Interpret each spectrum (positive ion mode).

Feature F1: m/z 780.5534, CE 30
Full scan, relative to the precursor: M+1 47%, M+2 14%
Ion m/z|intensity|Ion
86.0963|27|
124.9995|15|
184.0732|999|C5H15NO4P+
185.0763|11|
780.5546|18|precursor
Call: C44H79NO8P+; most likely C44H78NO8P as [M+H]+. No structure assigned. Class: Glycerophospholipids. Retention 546 s.

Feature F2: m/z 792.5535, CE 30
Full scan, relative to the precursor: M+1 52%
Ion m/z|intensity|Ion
86.0962|39|
104.1069|12|
124.9997|17|
146.9815|16|
184.0732|999|C5H15NO4P+
185.0756|12|
609.4806|10|
792.5439|18|precursor
Call: The ion is C45H79NO8P+. Class: Glycerophospholipids. Retention 546 s.

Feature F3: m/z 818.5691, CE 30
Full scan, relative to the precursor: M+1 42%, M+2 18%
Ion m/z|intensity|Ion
86.0965|35|
124.9997|26|
184.0731|999|C5H15NO4P+
185.0764|12|
500.5656|10|
624.1671|11|
Call: The ion is C47H81NO8P+. Class: Glycerophospholipids. Retention 546 s.

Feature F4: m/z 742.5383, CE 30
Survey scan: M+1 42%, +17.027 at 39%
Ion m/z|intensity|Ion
139.1795|53|
155.9772|49|
184.0733|999|C5H15NO4P+
467.0836|61|
692.9939|61|
Call: The ion is C41H77NO8P+. Class: Glycerophospholipids. Retention 546 s.

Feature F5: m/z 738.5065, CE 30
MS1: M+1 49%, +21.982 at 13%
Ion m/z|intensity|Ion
81.0698|188|C6H9+
93.0697|112|C7H9+
95.0859|118|C7H11+
121.1018|156|C9H13+
184.0734|220|C5H15NO4P+
188.0074|91|
329.7024|98|
337.2726|114|C21H37O3+
342.9054|96|
347.3397|101|
353.9344|91|
388.2864|109|
422.6594|144|
597.4877|999|C39H65O4+ loss of C2H8NO4P
598.4960|142|C35H69NO4P+ loss of C6H4O4
706.8812|98|
Call: The ion is C41H73NO8P+. Class: Glycerophospholipids. Retention 546 s.

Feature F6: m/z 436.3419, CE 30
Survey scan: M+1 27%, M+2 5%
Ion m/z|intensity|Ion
55.0540|16|
57.0334|15|
57.0698|88|C4H9+
59.0491|40|C3H7O+
59.0602|87|
60.0807|20|
71.0487|18|
71.0854|139|C5H11+
73.0646|17|
74.0963|70|
81.0698|12|
88.1118|54|
95.0487|16|
95.0850|26|
97.0644|74|C6H9O+
99.0438|80|C5H7O2+
99.0796|13|
101.0594|31|
102.1272|21|
109.0647|17|
109.1007|16|
111.0797|22|
113.0595|46|C6H9O2+
113.1320|21|
115.0749|35|
123.0802|49|C8H11O+
125.0963|11|
131.0696|21|
141.0911|17|
149.0231|999|C8H5O3+
150.0270|11|
157.0860|16|
165.0906|11|
167.0336|236|C8H7O4+
169.0853|20|
191.0694|16|
Call: C26H46NO4+; most likely C26H42O4 as [M+NH4]+. No structure assigned. Class: Benzene and substituted derivatives. Retention 547 s.

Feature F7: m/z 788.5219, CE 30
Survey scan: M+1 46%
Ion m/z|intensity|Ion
93.0699|119|C7H9+
95.0856|222|C7H11+
117.0709|123|
119.0856|139|C9H11+
121.1020|158|
184.0730|177|C5H15NO4P+
363.2903|423|
647.5020|999|C43H67O4+ loss of C2H8NO4P
Call: The ion is C45H75NO8P+. Class: Glycerophospholipids. Retention 547 s.

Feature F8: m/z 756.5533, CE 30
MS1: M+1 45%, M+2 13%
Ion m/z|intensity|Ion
86.0967|14|
125.0004|22|
144.1515|11|
184.0731|999|C5H15NO4P+
185.0767|236|
185.0977|12|
186.0775|83|
618.3756|11|
Call: [M+H]+ of PC 34:3, C42H78NO8P (rule-based lipid annotation). Retention 548 s.

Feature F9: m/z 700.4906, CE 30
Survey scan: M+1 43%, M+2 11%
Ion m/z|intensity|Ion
95.0851|209|C7H11+
117.8782|169|
530.0925|161|
560.4780|999|C32H67NO4P+ loss of C6H4O4
Call: The ion is C38H71NO8P+. Class: Glycerophospholipids. Retention 548 s.

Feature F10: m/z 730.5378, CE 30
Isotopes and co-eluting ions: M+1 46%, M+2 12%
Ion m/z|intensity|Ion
86.0963|26|
124.9995|13|
184.0733|999|C5H15NO4P+
185.0764|13|
730.5392|17|precursor
Call: The ion is C40H77NO8P+. Class: Glycerophospholipids. Retention 549 s.

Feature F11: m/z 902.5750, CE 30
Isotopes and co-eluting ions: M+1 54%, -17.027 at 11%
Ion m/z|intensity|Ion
95.0857|149|C7H11+
144.0172|118|
167.7978|108|
267.2697|108|
312.6865|124|
314.9375|97|C6H4O13P+
341.3040|812|C21H41O3+
625.5173|999|
Call: PI 38:5, C47H81O13P, [M+NH4]+; phosphatidylinositol by its class-specific fragments. Only the total of carbons and double bonds is known. Retention 549 s.

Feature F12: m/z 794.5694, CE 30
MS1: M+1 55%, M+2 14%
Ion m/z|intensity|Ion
86.0964|33|
124.9999|22|
184.0732|999|C5H15NO4P+
185.0764|39|
794.5641|12|precursor
Call: C45H81NO8P+; most likely C45H80NO8P as [M+H]+. No structure assigned. Class: Glycerophospholipids. Retention 549 s.

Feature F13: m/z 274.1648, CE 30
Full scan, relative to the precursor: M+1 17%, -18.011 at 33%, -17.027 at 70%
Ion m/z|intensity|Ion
113.0597|987|C6H9O2+ loss of C7H15NO3
115.8665|481|
193.1236|850|
211.1322|572|C12H19O3+ loss of CH5NO2
221.1197|543|
239.1279|999|C13H19O4+ loss of H2O + NH3
Call: C13H24NO5+; most likely C13H20O5 as [M+NH4]+. No structure assigned. Retention 549 s.

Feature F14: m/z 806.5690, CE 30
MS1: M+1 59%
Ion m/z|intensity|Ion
86.0962|37|
124.9995|20|
184.0732|999|C5H15NO4P+
Call: [M+H]+ of PC 38:6, C46H80NO8P. Retention 552 s.

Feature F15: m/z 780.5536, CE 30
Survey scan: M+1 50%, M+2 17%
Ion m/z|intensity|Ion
86.0962|28|
124.9997|15|
146.9818|18|
184.0731|999|C5H15NO4P+
185.0759|11|
780.5482|19|precursor
Call: Fragments are those of a phosphatidylcholine. Mass fits PC 36:5, C44H78NO8P, as [M+H]+. Retention 552 s.

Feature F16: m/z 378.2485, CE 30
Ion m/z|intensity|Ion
57.0334|599|C3H5O+
85.0649|497|C5H9O+
97.0652|689|C6H9O+
99.0443|999|C5H7O2+
101.0597|576|C5H9O2+
127.0754|407|C7H11O2+
219.9454|437|
356.1608|417|
Call: The ion is C18H36NO7+. Retention 552 s.

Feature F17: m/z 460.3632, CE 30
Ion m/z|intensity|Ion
67.0651|307|
74.0968|310|
88.1121|999|
102.1277|717|
119.0855|946|C9H11+
121.9204|415|
135.0809|600|C9H11O+
159.0651|799|C7H11O4+
197.1011|310|C7H17O6+
245.8339|337|
383.3178|335|
Call: The ion is C25H50NO6+. Retention 552 s.

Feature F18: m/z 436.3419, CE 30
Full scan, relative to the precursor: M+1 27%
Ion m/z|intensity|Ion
55.0540|21|
57.0698|78|C4H9+
59.0489|28|
59.0602|66|
60.0806|18|
69.0695|15|
71.0489|19|
71.0854|146|C5H11+
73.0647|16|
74.0963|66|
83.0489|12|
85.0645|16|
88.1118|51|
89.0595|15|
95.0852|24|
97.0646|82|C6H9O+
99.0438|81|C5H7O2+
101.0594|45|C5H9O2+
109.0641|17|
109.1012|16|
111.0803|29|
113.0594|46|C6H9O2+
113.1322|21|
115.0750|37|
123.0801|47|C8H11O+
125.0958|12|
131.0699|12|
137.0958|20|
139.0748|16|
149.0231|999|C8H5O3+
150.0261|13|
153.0907|11|
157.0856|15|
167.0338|223|C8H7O4+
169.0858|27|
209.0804|15|
Call: C26H46NO4+; most likely C26H42O4 as [M+NH4]+. No structure assigned. Class: Benzene and substituted derivatives. Retention 553 s.

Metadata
Sample origin: Caenorhabditis elegans
Instrument: Thermo Orbitrap ID-X Tribrid
Time: day 1 adult
Genotype: osm-8(dr170) mutant
Material: whole worms (day 1 adults)
Method: positive mode lipidomics, C18
Medium: NGM plates with OP50, 51 mM NaCl
Sample metadata: sample source: C.Elegans tissue
Title: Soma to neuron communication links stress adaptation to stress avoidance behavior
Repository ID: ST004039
